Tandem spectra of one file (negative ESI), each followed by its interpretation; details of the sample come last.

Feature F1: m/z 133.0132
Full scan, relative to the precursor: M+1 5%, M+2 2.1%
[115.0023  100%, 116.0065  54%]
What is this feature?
Likely formula C4H6O5 ([M-H]-, ion C4H5O5-). (p = 0.92). Elutes at 10.1 min. Collision energy 8.
Possible structures for C4H6O5 [M-H]- (probability): Malic acid, O=C(O)CC(O)C(=O)O 29%; something else 71%

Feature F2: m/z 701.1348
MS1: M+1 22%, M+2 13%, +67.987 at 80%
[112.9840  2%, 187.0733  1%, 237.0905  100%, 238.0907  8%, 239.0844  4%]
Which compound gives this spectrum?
Ion C24H28F3N4O17-; neutral C24H29F3N4O17, RDBE 11; structure open. Elutes at 1.1 min. Collision energy 54.

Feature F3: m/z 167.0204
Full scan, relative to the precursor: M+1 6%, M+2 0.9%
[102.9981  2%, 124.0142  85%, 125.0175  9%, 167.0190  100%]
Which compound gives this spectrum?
Likely formula C5H4N4O3 ([M-H]-, ion C5H3N4O3-). (p = 0.95). Elutes at 1.4 min. Collision energy 10.9.
Possible structures for C5H4N4O3 [M-H]- (probability): Uric acid, O=c1[nH]c(=O)c2[nH]c(O)nc2[nH]1 32%; something else 68%

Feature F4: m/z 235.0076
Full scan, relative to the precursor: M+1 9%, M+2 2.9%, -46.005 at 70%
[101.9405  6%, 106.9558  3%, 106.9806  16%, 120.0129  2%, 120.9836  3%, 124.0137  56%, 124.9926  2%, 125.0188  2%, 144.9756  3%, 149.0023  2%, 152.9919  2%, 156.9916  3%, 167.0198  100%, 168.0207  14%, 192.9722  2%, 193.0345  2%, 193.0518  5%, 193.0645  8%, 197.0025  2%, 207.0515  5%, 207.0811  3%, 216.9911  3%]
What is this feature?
Ion formula C6H4N4NaO5-; adduct and structure open. Another ion of the same compound would help confirm this. (p = 0.96). Elutes at 1.5 min. Collision energy 16.

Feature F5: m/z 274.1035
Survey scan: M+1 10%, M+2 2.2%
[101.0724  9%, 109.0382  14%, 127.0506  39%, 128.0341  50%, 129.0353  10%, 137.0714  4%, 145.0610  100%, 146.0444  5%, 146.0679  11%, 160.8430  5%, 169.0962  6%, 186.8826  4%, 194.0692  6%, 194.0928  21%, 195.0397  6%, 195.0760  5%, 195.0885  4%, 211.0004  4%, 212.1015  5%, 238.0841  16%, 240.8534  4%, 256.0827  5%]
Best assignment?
Fragments: 195.0397 C8H7N2O4-, 194.0928 C9H12N3O2-, 169.0962 C8H13N2O2-, 145.0610 C5H9N2O3-, 128.0341 C5H6NO3-, 127.0506 C5H7N2O2-. Ion formula C10H16N3O6-; adduct and structure open. Likely class: Carboxylic acids and derivatives. (p = 1.00). Elutes at 4.0 min. Collision energy 19.

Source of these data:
Organism or sample type: Homo sapiens
Acquired on: Agilent 6550 QTOF
Method: HILIC negative mode
Material: follicular fluid
Clinical group: unexplained infertility
Sample: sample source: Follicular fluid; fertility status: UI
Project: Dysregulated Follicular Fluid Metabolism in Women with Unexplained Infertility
